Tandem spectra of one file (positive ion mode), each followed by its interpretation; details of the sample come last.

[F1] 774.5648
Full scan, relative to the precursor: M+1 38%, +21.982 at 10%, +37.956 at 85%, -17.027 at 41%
# Medium (5 to 25%)
86.097 [C5H12N+]
# Tall (over 25%)
184.073 [C5H15NO4P+]
Call: Composition C42H81NO9P+; not identified further. Class: Glycerophospholipids. Observed at 8.9 min.

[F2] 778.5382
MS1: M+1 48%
# Short (up to 5%)
125.001
# Medium (5 to 25%)
86.097 [C5H12N+]
# Tall (over 25%)
184.074 [C5H15NO4P+]
Call: Fragments are those of a phosphatidylcholine. Mass fits PC 36:6, C44H76NO8P, as [M+H]+. Sum composition; the individual chains are not resolved. Observed at 8.6 min.

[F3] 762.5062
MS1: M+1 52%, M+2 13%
# Medium (5 to 25%)
91.055 [C7H7+] 214.815 67.055 [C5H7+] 93.070 [C7H9+] 79.055 [C6H7+] 95.086 [C7H11+] 121.102 [C9H13+] 69.070 [C5H9+] 131.086 [C10H11+] 119.086 [C9H11+] 97.102 [C7H13+] 135.117 [C10H15+] 214.838 107.086 [C8H11+] 105.070 [C8H9+] 83.086 [C6H11+] 55.055 [C4H7+] 311.259 [C19H35O3+] 109.101 [C8H13+] 145.101 [C11H13+]
# Tall (over 25%)
621.488 81.070 [C6H9+]
Call: phosphatidylethanolamine; PE 38:7; C43H72NO8P; [M+H]+. Observed at 8.8 min.

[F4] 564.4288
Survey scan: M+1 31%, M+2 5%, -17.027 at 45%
# Short (up to 5%)
211.027 97.101 73.029
# Medium (5 to 25%)
193.017 102.985 [C3H3O2S+] 57.071 [C4H9+] 71.086 [C5H11+] 85.102 [C6H13+]
# Tall (over 25%)
120.996 [C3H5O3S+]
Call: Ion C30H62NO6S+, likely [M+NH4]+ of C30H58O6S; structure open. Observed at 8.7 min.
Candidates for C30H58O6S [M+NH4]+, with the chance of each: 0.17 Propanoic acid, 3,3'-sulfonylbis-, didodecyl ester, CCCCCCCCCCCCOC(=O)CCS(=O)(=O)CCC(=O)OCCCCCCCCCCCC | 0.03 CCCCCCCCCCC(C)OC(=O)CCS(=O)(=O)CCC(=O)OC(C)CCCCCCCCCC (in silico) | 0.80 not listed

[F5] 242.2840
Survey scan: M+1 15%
# Short (up to 5%)
142.159 [C9H20N+] 186.221 184.206 [C12H26N+ loss of C4H10] 214.886
# Tall (over 25%)
242.284 [C16H36N+ precursor]
Call: Tetrabutylammonium, CCCC[N+](CCCC)(CCCC)CCCC or a close isomer (C16H36N, [M]+). Class: Organonitrogen compounds. Observed at 8.8 min.
Candidates for C16H36N [M]+, with the chance of each: 0.42 Tetrabutylammonium, CCCC[N+](CCCC)(CCCC)CCCC | 0.58 not listed

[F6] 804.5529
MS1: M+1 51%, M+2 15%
# Short (up to 5%)
125.000
# Medium (5 to 25%)
86.097 [C5H12N+]
# Tall (over 25%)
184.073 [C5H15NO4P+]
Call: Level 3: PC 38:7 | C46H78NO8P | [M+H]+. Only the total of carbons and double bonds is known. Observed at 8.6 min.

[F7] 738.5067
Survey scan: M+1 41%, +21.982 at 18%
# Medium (5 to 25%)
95.086 [C7H11+] 67.055 [C5H7+] 121.101 [C9H13+] 109.101 [C8H13+] 93.070 [C7H9+] 79.055 [C6H7+] 214.969 107.085 [C8H11+] 214.991 135.117 [C10H15+] 69.070 [C5H9+] 83.086 [C6H11+] 263.236 306.279 [C20H36NO+] 149.132 [C11H17+] 133.101 [C10H13+] 105.070 [C8H9+] 91.055 [C7H7+] 597.595 119.085 [C9H11+]
# Tall (over 25%)
597.488 81.071 [C6H9+]
Call: Fragments are those of a phosphatidylethanolamine. Mass fits PE 36:5, C41H72NO8P, as [M+H]+. Only the total of carbons and double bonds is known. Observed at 8.7 min.

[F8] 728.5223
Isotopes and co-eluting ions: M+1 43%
# Short (up to 5%)
125.000
# Medium (5 to 25%)
86.097 [C5H12N+]
# Tall (over 25%)
184.073 [C5H15NO4P+]
Call: [M+H]+ of PC 32:3, C40H74NO8P (rule-based lipid annotation). Observed at 8.5 min.

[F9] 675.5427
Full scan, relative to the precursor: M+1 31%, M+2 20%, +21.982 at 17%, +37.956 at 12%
# Medium (5 to 25%)
86.097 [C5H12N+]
# Tall (over 25%)
184.073 [C5H15NO4P+]
Call: [M+H]+ of SM 32:1;O2, C37H75N2O6P (rule-based lipid annotation). Only the total of carbons and double bonds is known. Observed at 8.8 min.

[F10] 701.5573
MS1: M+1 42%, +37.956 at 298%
# Short (up to 5%)
125.000
# Medium (5 to 25%)
86.097 [C5H12N+]
# Tall (over 25%)
184.073 [C5H15NO4P+]
Call: SM 34:2;O2, C39H77N2O6P, [M+H]+; sphingomyelin by its class-specific fragments. Observed at 8.8 min.

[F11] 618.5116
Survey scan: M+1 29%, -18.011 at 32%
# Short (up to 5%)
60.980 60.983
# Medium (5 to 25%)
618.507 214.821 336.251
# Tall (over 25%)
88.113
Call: No annotation. Observed at 8.7 min.

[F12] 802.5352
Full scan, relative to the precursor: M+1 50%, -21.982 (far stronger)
# Short (up to 5%)
489.236 184.073 105.071
# Medium (5 to 25%)
743.460 597.487 802.531 [C44H78NNaO8P+ precursor] 311.257 [C17H36NaO3+]
# Tall (over 25%)
619.470 146.982 [C2H5NaO4P+] 86.097 [C5H12N+]
Call: Ion C44H78NNaO8P+, likely [M+Na]+ of C44H78NO8P; structure open. Class: Glycerophospholipids. Observed at 8.9 min.

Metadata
Organism or sample type: Mus musculus
Acquired on: Thermo Q Exactive HF-X Orbitrap
Run details: genotype: wild type; method: reversed phase C18 lipidomics, positive/negative switching; strain: C57BL/6J; extract: water/methanol/MTBE liquid-liquid partition; material: liver; experimental factor(s): p53 +/+
Study: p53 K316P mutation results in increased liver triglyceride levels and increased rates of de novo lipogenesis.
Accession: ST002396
